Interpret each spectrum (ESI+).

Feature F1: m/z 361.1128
185.0808:999[C9H13O4+] 153.0546:440[C8H9O3+] 170.0574:359[C8H10O4+•] 275.0696:348 186.1121:147 168.1015:143 208.0280:127 149.0597:122[C9H9O2+] 293.0819:106 125.0595:100[C7H9O2+] 154.0624:84 226.0383:65 160.0284:64 186.0845:54 85.0285:54[C4H5O2+] 141.0182:53[C6H5O4+] 86.0964:51 257.0601:45
Assignment: Ion C15H21O10+, likely [M+H]+ of C15H20O10; structure open. (p = 0.96). Retention time: 1.9 min.

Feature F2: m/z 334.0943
86.0966:999[C5H12N+] 162.0219:993[C5H8NO3S+] 116.0708:486[C5H10NO2+] 122.0271:366[C3H8NO2S+] 141.0659:316 159.1013:303[C8H15O3+] 72.0811:279[C4H10N+] 130.0501:265[C5H8NO3+] 100.1121:238[C6H14N+] 61.0400:216 84.0446:208[C4H6NO+] 113.0711:195 90.0372:123[C3H8NS+] 70.0654:103[C4H8N+] 132.1017:102[C6H14NO2+] 164.0374:100[C5H10NO3S+] 140.0705:100[C7H10NO2+] 188.0701:97[C11H10NO2+]
Assignment: Ion C13H20NO7S+, likely [M+H]+ of C13H19NO7S; structure open. (p = 0.93). Retention time: 1.9 min.

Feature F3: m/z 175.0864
130.0651:999[C9H8N+] 158.0601:953[C10H8NO+] 132.0444:396[C8H6NO+] 175.0868:334[C10H11N2O+ precursor] 89.9637:292 157.0760:292[C10H9N2+] 69.0702:260 156.1384:243 119.0855:221[C9H11+] 133.1011:218 156.1021:138 86.0965:136 132.9696:114 128.1068:97 146.0602:71[C9H8NO+] 97.0646:69[C6H9O+] 107.9740:56 100.0755:54
Assignment: Composition C10H11N2O+; not identified further. May be an in-source fragment. (p = 0.96). Retention time: 1.9 min.

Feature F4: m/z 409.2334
100.0756:999[C5H10NO+] 169.1336:634[C9H17N2O+] 391.2227:240[C21H31N2O5+] 409.2332:231[C21H33N2O6+ precursor] 61.0400:84 163.0756:41[C10H11O2+] 292.1538:36 392.2275:35 181.0854:34 101.0790:29 269.1492:28 136.0756:25 307.0072:23 84.0810:23 199.0274:22 170.1365:22 199.0962:22
Assignment: Best formula C21H32N2O6 as [M+H]+; not identified further. Retention time: 1.9 min.

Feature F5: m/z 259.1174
181.0860:999[C10H13O3+] 159.0805:625[C11H11O+] 163.0753:616[C10H11O2+] 177.0909:612[C11H13O2+] 135.0803:518[C9H11O+] 205.0859:508[C12H13O3+] 120.0807:463 61.0401:442 223.0964:426[C12H15O4+] 117.0699:402[C9H9+] 187.0754:347[C12H11O2+] 81.0337:344[C5H5O+] 202.0169:330 85.0285:320[C4H5O2+] 131.0855:295[C10H11+] 259.1154:268[C12H19O6+ precursor] 129.0543:213[C6H9O3+] 145.0648:212[C10H9O+]
Assignment: Best formula C12H18O6 as [M+H]+; not identified further. Retention time: 2.0 min.

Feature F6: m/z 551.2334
116.0705:999[C5H10NO2+] 156.0808:611[C11H10N+] 270.1228:328[C15H16N3O2+] 183.0913:304[C12H11N2+] 258.1110:290[C13H14N4O2+•] 70.0655:271[C4H8N+] 144.0810:246[C10H10N+] 157.0764:237[C10H9N2+] 241.0817:235[C10H13N2O5+] 298.1176:207[C16H16N3O3+] 294.1339:179[C15H20NO5+] 275.0692:178 184.0761:159[C12H10NO+] 436.1721:155[C20H26N3O8+] 130.0653:96[C9H8N+] 400.1516:92 203.1023:80[C8H15N2O4+] 86.0965:77[C5H12N+]
Assignment: Ion C25H35N4O10+, likely [M+H]+ of C25H34N4O10; structure open. (p = 0.92). Retention time: 2.1 min.

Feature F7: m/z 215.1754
145.1335:999[C7H17N2O+] 128.1069:522[C7H14NO+] 86.0965:464[C5H12N+] 215.1755:208[C11H23N2O2+ precursor] 151.0755:154 156.1383:118[C9H18NO+] 173.1648:105[C9H21N2O+] 69.0701:99[C5H9+] 72.0810:67[C4H10N+] 137.0599:62 111.1168:58 133.0647:53 120.0807:52 68.0498:50 105.0699:48 139.1116:47 72.0446:42[C3H6NO+] 91.0542:42
Assignment: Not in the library, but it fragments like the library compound (CCC(=O)NCCCCCNC(C)=O) offset by +14.0157 = +CH2. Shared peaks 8, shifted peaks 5. Likely C11H22N2O2, observed as [M+H]+. Most simply one more CH2 (methylated form or homolog), position undetermined. The link is tentative. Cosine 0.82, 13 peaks. Retention time: 2.2 min.

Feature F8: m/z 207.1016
161.0961:999[C11H13O+] 147.0804:493[C10H11O+] 189.0908:375[C12H13O2+] 207.1002:360[C12H15O3+ precursor] 133.1012:135[C10H13+] 119.0854:126[C9H11+] 91.0541:114[C7H7+] 179.1064:113[C11H15O2+] 143.0854:102[C11H11+] 163.0754:95 105.0698:81[C8H9+] 81.0336:67[C5H5O+] 111.0441:66[C6H7O2+] 85.0649:55 107.0490:51 117.0699:48[C9H9+] 171.0799:46[C12H11O+] 95.0853:45[C7H11+]
Assignment: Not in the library, but it fragments like Terrecyclic Acid (C=C1C(=O)CC2C3CCC(C(=O)O)C12CC3(C)C) offset by -42.0470 = -C3H6. (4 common, 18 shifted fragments) Formula C12H14O3, [M+H]+. Treat the relationship as a lead only. Retention time: 2.3 min.

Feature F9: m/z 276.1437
241.1070:999[C12H17O5+] 177.0908:951[C11H13O2+] 195.1014:879[C11H15O3+] 223.0963:629[C12H15O4+] 159.0803:601[C11H11O+] 181.0858:582[C10H13O3+] 205.0858:569[C12H13O3+] 116.0706:477 85.0284:447[C4H5O2+] 139.0389:447[C7H7O3+] 187.0751:413[C12H11O2+] 163.0752:350[C10H11O2+] 135.0802:328[C9H11O+] 95.0490:250[C6H7O+] 145.0647:241[C10H9O+] 61.0400:237 115.0213:233 117.0691:202[C9H9+]
Assignment: Composition C12H22NO6+; not identified further. (p = 0.99). Retention time: 2.3 min.

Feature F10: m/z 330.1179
154.0862:999[C8H12NO2+] 85.0284:334[C4H5O2+] 123.0803:211[C8H11O+] 151.0753:196[C9H11O2+] 60.0812:94[C3H10N+] 114.0661:68 95.0854:57[C7H11+] 229.0381:50 169.0858:47[C9H13O3+] 105.0698:41[C8H9+] 155.0898:39 168.1019:37 253.1069:35 225.1116:35 136.0755:35 144.1019:28 81.0699:25
Assignment: Ion formula probably C14H20NO8+. (p = 0.75). Retention time: 2.3 min.

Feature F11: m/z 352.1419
120.0113:999[C3H6NO2S+] 99.0804:879[C6H11O+] 159.1015:792[C8H15O3+] 176.0706:750[C10H10NO2+] 141.0909:581[C8H13O2+] 130.0651:514[C9H8N+] 95.0855:451[C7H11+] 123.0804:242[C8H11O+] 81.0699:241[C6H9+] 85.0285:179[C4H5O2+] 123.1168:166[C9H15+] 114.0662:161 252.1044:160[C13H18NO2S+] 177.0543:157[C10H9O3+] 158.0598:153[C10H8NO+] 71.0857:125[C5H11+] 118.0648:122[C8H8N+] 334.1300:114
Assignment: Best formula C14H25NO7S as [M+H]+; not identified further. Retention time: 2.4 min.

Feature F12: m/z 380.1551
123.0803:999[C8H11O+] 187.0964:749[C9H15O4+] 141.0908:459[C8H13O2+] 169.0858:383[C9H13O3+] 81.0700:231[C6H9+] 149.0960:223[C10H13O+] 95.0855:213[C7H11+] 151.0752:204[C9H11O2+] 167.1067:201[C10H15O2+] 107.0855:167[C8H11+] 121.1011:128[C9H13+] 79.0543:106[C6H7+] 93.0699:100[C7H9+] 169.1219:98[C10H17O2+] 105.0698:98[C8H9+] 141.0180:76[C6H5O4+] 185.1171:71[C10H17O3+] 168.1102:63
Assignment: Ion C15H26NO10+, likely [M+NH4]+ of C15H22O10; structure open. (p = 0.88). Retention time: 2.4 min.

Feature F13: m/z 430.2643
103.0389:999[C4H7O3+] 89.0597:657[C4H9O2+] 133.0858:599[C6H13O3+] 385.2070:314[C16H33O10+] 87.0440:238[C4H7O2+] 177.1120:200[C8H17O4+] 85.0284:195[C4H5O2+] 131.0701:140[C6H11O3+] 147.0652:140[C6H11O4+] 430.2635:99[C18H40NO10+ precursor] 191.0907:80[C8H15O5+] 175.0970:76[C8H15O4+] 235.1168:72[C10H19O6+] 177.0547:60[C10H9O3+] 251.1270:60 163.0964:60[C7H15O4+] 339.2019:47[C15H31O8+] 207.1223:47[C9H19O5+]
Assignment: Ion C18H40NO10+, likely [M+NH4]+ of C18H36O10; structure open. (p = 0.93). Retention time: 2.5 min.
Candidates for C18H36O10 [M+NH4]+, with the chance of each: CCOC(=O)COCCOCCOCCOCCOCCOCCOCCO 0.35; COC(=O)CCOCCOCCOCCOCCOCCOCCOCCO 0.13; none of these 0.52

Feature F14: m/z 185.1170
107.0854:999[C8H11+] 149.0960:780[C10H13O+] 57.0339:629[C3H5O+] 121.1011:592[C9H13+] 126.0912:502 93.0698:456[C7H9+] 167.1065:454[C10H15O2+] 79.0543:372[C6H7+] 97.0647:328[C6H9O+] 71.0493:321[C4H7O+] 105.0698:238[C8H9+] 131.0854:127[C10H11+] 125.1071:123 139.1116:122[C9H15O+] 95.0490:114[C6H7O+] 81.0700:90[C6H9+] 111.0803:85[C7H11O+] 84.9597:85
Assignment: Composition C10H17O3+; not identified further. (p = 1.00). Retention time: 2.5 min.

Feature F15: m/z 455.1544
127.0389:999[C6H7O3+] 91.0542:367[C7H7+] 117.0698:350[C9H9+] 105.0698:252[C8H9+] 279.1220:178[C15H19O5+] 135.0804:98[C9H11O+] 225.0908:50[C15H13O2+] 243.1011:50[C15H15O3+] 249.1121:42[C14H17O4+] 85.0284:41[C4H5O2+] 261.1131:37 231.1014:36 201.0910:35 141.0177:32 104.0707:31 128.0421:29 447.3482:25 213.0916:23
Assignment: Ion formula probably C21H27O11+. (p = 0.86). Retention time: 2.5 min.

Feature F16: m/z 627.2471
451.2145:999[C18H36NaO11+] 393.2094:196[C16H34NaO9+] 452.2180:124 627.2471:67[C24H44NaO17+ precursor] 166.0861:30 176.0704:28 120.0807:27 277.1180:21
Assignment: Ion C24H44NaO17+, likely [M+Na]+ of C24H44O17; structure open. Class: Organooxygen compounds. Another ion of the same compound would help confirm this. (p = 0.90). Retention time: 2.5 min.

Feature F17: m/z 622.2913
103.0389:999[C4H7O3+] 89.0597:691[C4H9O2+] 133.0858:474[C6H13O3+] 87.0441:269[C4H7O2+] 177.1122:162[C8H17O4+] 429.2332:154[C18H37O11+] 131.0702:120[C6H11O3+] 147.0649:118[C6H11O4+] 175.0962:69[C8H15O4+] 235.1176:66[C10H19O6+] 191.0916:57[C8H15O5+] 103.0753:38 107.0701:35 59.0496:33 447.3465:32 207.1223:29 221.1388:26 163.0965:25
Assignment: Ion C24H48NO17+, likely [M+NH4]+ of C24H44O17; structure open. (p = 0.97). Retention time: 2.5 min.
Candidates for C24H44O17 [M+NH4]+, with the chance of each: O=C(COCCOCCOCCOCCOCCOCCOCCOCCO)OC1OC(C(=O)O)C(O)C(O)C1O (in silico) 0.14; none of these 0.86

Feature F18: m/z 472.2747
89.0597:999[C4H9O2+] 133.0858:508[C6H13O3+] 87.0441:457[C4H7O2+] 99.0440:407[C5H7O2+] 455.2482:332[C20H39O11+] 111.0439:305[C6H7O2+] 155.0702:249[C8H11O3+] 69.0338:177[C4H5O+] 83.0492:121[C5H7O+] 125.0596:117[C7H9O2+] 177.1122:80[C8H17O4+] 131.0701:75[C6H11O3+] 305.1584:73 151.0964:71[C6H15O4+] 261.1327:60 199.0962:54[C10H15O4+] 129.0544:52[C6H9O3+] 107.0702:51[C4H11O3+]
Assignment: Ion C20H42NO11+, likely [M+NH4]+ of C20H38O11; structure open. (p = 0.97). Retention time: 2.6 min.
Candidates for C20H38O11 [M+NH4]+, with the chance of each: OCCOCCOCCOCCOC1COC2C(OCCOCCOCCO)COC12 (in silico) 0.12; OCCOCCOCCOCCOC=COC=COCCOCCOCCOCCO (in silico) 0.03; none of these 0.85

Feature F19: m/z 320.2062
85.0285:999[C4H5O2+] 130.0651:762[C9H8N+] 176.0706:243[C10H10NO2+] 60.0812:163[C3H10N+] 131.0686:133 260.0914:97 225.1122:74[C12H17O4+] 86.0318:73 144.1019:58[C7H14NO2+] 243.1226:57[C12H19O5+] 177.0744:48 103.0389:41[C4H7O3+] 320.2061:39[C15H30NO6+ precursor] 125.0596:35 261.0945:33 207.1016:28 94.0321:26 161.0959:24
Assignment: Level 3: CAR 8:0;O2 | C15H29NO6 | [M+H]+. Retention time: 2.6 min.

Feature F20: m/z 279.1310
279.1311:999[C12H20N2NaO4+ precursor] 152.0318:164[C5H7NNaO3+] 262.1045:158[C12H17NNaO4+] 169.0584:155[C5H10N2NaO3+] 110.0713:153 151.0478:143[C5H8N2NaO2+] 130.0498:133[C5H8NO3+] 156.0768:107 120.0807:95[C8H10N+] 225.1121:60[C12H17O4+] 123.0529:43[C4H8N2NaO+] 243.1222:43 84.0445:34[C4H6NO+] 204.0439:31 125.0596:28[C7H9O2+] 234.1104:24[C11H17NNaO3+] 161.0954:23[C11H13O+] 144.0653:21[C6H10NO3+]
Assignment: Ion C12H20N2NaO4+, likely [M+Na]+ of C12H20N2O4; structure open. (p = 0.97). Retention time: 2.6 min.

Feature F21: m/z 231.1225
83.0856:999[C6H11+] 175.0963:739[C8H15O4+] 111.0801:530[C7H11O+] 213.1115:485[C11H17O4+] 135.1167:444[C10H15+] 231.1221:442[C11H19O5+ precursor] 93.0698:327[C7H9+] 61.0401:283 157.0860:272[C8H13O3+] 177.1270:236 107.0855:224[C8H11+] 126.0908:218 149.0961:201[C10H13O+] 55.0547:200[C4H7+] 99.0440:197[C5H7O2+] 69.0701:186[C5H9+] 86.0964:180 177.0908:169[C11H13O2+]
Assignment: Formula C11H18O5 ([M+H]+), rings plus double bonds: 3. No structure assigned. Retention time: 2.7 min.

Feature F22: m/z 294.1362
120.0113:999[C3H6NO2S+] 95.0855:709[C7H11+] 109.1011:688[C8H13+] 155.1066:590[C9H15O2+] 276.1256:542[C12H22NO4S+] 122.0269:479[C3H8NO2S+] 178.1227:400[C11H16NO+] 137.0960:380[C9H13O+] 109.0759:338 88.0393:247[C3H6NO2+] 258.1146:240 216.1056:222[C10H18NO2S+] 212.1104:212[C11H18NOS+] 93.0699:177[C7H9+] 119.0855:176[C9H11+] 67.0545:172[C5H7+] 276.1590:160 85.0284:156[C4H5O2+]
Assignment: Ion C12H24NO5S+, likely [M+H]+ of C12H23NO5S; structure open. Class: Carboxylic acids and derivatives. (p = 0.95). Retention time: 2.7 min.
Candidates for C12H23NO5S [M+H]+, with the chance of each: CCCCCC(O)C(CC(=O)O)SCC(N)C(=O)O (in silico) 0.08; CCCCC(O)CC(CC(=O)O)SCC(N)C(=O)O (in silico) 0.03; none of these 0.89

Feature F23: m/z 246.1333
86.0965:999[C5H12N+] 182.1175:919[C10H16NO2+] 114.0549:832[C5H8NO2+] 117.0698:599[C9H9+] 87.0441:581[C4H7O2+] 163.0026:486 132.1018:437[C6H14NO2+] 115.0389:391[C5H7O3+] 191.1066:358 228.1228:195[C11H18NO4+] 200.1280:170[C10H18NO3+] 144.9919:133 163.1120:117 84.9597:111 61.0400:107 86.0601:101[C4H8NO+] 210.1121:93[C11H16NO3+] 192.1099:90
Assignment: Ion C11H20NO5+, likely [M+H]+ of C11H19NO5; structure open. (p = 0.99). Retention time: 2.7 min.
Candidates for C11H19NO5 [M+H]+, with the chance of each: 2-(4-carboxybutanoylamino)-3-methylpentanoic acid, CCC(C)C(NC(=O)CCCC(=O)O)C(=O)O 0.16; none of these 0.84

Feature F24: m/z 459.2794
89.0597:999[C4H9O2+] 133.0858:544[C6H13O3+] 177.1120:108[C8H17O4+] 61.0400:106 87.0441:77[C4H7O2+] 447.3455:27 246.1332:25 131.0703:23 205.0862:22
Assignment: [M+H]+ of C20H42O11: decaethylene glycol, OCCOCCOCCOCCOCCOCCOCCOCCOCCOCCO. (p = 0.91). Retention time: 2.8 min.
Candidates for C20H42O11 [M+H]+, with the chance of each: decaethylene glycol, OCCOCCOCCOCCOCCOCCOCCOCCOCCOCCO 0.91; none of these 0.09

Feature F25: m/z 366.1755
155.1066:999[C9H15O2+] 137.0960:794[C9H13O+] 173.1171:425[C9H17O3+] 119.0855:407[C9H11+] 109.1012:244[C8H13+] 99.0804:223[C6H11O+] 95.0855:121[C7H11+] 100.0755:93 169.1329:85 141.0181:75[C6H5O4+] 283.1360:65 93.0698:63[C7H9+] 114.0662:60 81.0700:56[C6H9+] 91.0542:55[C7H7+] 156.1098:35 99.0440:35 131.0852:34
Assignment: Ion C15H28NO9+, likely [M+NH4]+ of C15H24O9; structure open. (p = 0.96). Retention time: 2.8 min.

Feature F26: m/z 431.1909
219.1379:999[C14H19O2+] 237.1483:908[C14H21O3+] 255.1586:502[C14H23O4+] 173.1324:316[C13H17+] 191.1428:155[C13H19O+] 177.0908:155[C11H13O2+] 201.1271:155[C14H17O+] 165.0910:87[C10H13O2+] 159.1169:85[C12H15+] 133.1011:82[C10H13+] 131.0855:79[C10H11+] 135.0801:76[C9H11O+] 183.1165:76[C14H15+] 153.0906:72[C9H13O2+] 238.1518:64 220.1412:60 145.1012:48[C11H13+] 85.0284:46[C4H5O2+]
Assignment: Ion C20H31O10+, likely [M+H]+ of C20H30O10; structure open. (p = 0.96). Retention time: 2.8 min.

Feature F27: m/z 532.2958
103.0389:999[C4H7O3+] 147.0651:146[C6H11O4+] 89.0597:104[C4H9O2+] 103.0752:96[C5H11O2+] 87.0440:95[C4H7O2+] 133.0857:89[C6H13O3+] 235.1171:70[C10H19O6+] 277.1055:67 191.0907:61[C8H15O5+] 532.2946:52[C22H46NO13+ precursor] 59.0495:49[C3H7O+] 278.1098:43 147.1013:42[C7H15O3+] 231.1017:39 131.0702:38 61.0400:35 207.1224:33 177.1127:29
Assignment: Ion C22H46NO13+, likely [M+NH4]+ of C22H42O13; structure open. (p = 0.97). Retention time: 2.8 min.
Candidates for C22H42O13 [M+NH4]+, with the chance of each: COC(=O)CCOCCOCCOCCOCCOCCOCCOCCOCCOCC(=O)O 0.21; O=CCOCCOCCOCCOCCOCCOCCOCCOCCOCCOCC(=O)O 0.18; COC(=O)COCCOCCOCCOCCOCCOCCOCCOCCOCC(=O)OC 0.06; CC(=O)OCCOCCOCCOCCOCCOCCOCCOCCOCCOCC(=O)O 0.06; none of these 0.49

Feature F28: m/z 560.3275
89.0597:999[C4H9O2+] 133.0858:592[C6H13O3+] 87.0441:404[C4H7O2+] 99.0439:344[C5H7O2+] 111.0438:210[C6H7O2+] 155.0702:185[C8H11O3+] 263.1280:160[C15H19O4+] 69.0338:129[C4H5O+] 177.1120:107[C8H17O4+] 83.0491:97[C5H7O+] 125.0598:92[C7H9O2+] 543.2986:65 173.0806:64[C8H13O4+] 131.0701:63[C6H11O3+] 73.0287:58[C3H5O2+] 137.0596:53[C8H9O2+] 129.0546:53[C6H9O3+] 199.0969:52[C10H15O4+]
Assignment: Ion C24H50NO13+, likely [M+NH4]+ of C24H46O13; structure open. (p = 0.98). Retention time: 2.8 min.

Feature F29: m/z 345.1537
141.1272:999[C9H17O+] 169.1222:725[C10H17O2+] 85.0284:463[C4H5O2+] 137.0960:243[C9H13O+] 119.0854:227[C9H11+] 133.1010:112[C10H13+] 109.1010:105[C8H13+] 165.0910:87[C10H13O2+] 60.0812:86 151.1117:68[C10H15O+] 239.1275:68[C13H19O4+] 99.0803:60[C6H11O+] 201.1120:58[C10H17O4+] 71.0494:57[C4H7O+] 81.0700:52[C6H9+] 285.1321:52[C14H21O6+] 147.0803:46[C10H11O+] 91.0542:45[C7H7+]
Assignment: Composition C16H25O8+; not identified further. (p = 0.94). Retention time: 2.9 min.

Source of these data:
Source: Homo sapiens
Mass spectrometer: Q Exactive
Study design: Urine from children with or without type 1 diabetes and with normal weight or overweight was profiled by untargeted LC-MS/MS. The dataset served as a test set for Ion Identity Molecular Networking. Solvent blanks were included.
This injection: material: urine; method: C18 RP-UHPLC, positive mode, Q Exactive; clinical group: no diabetes, overweight
Dataset: IIN - Seed Urine Data
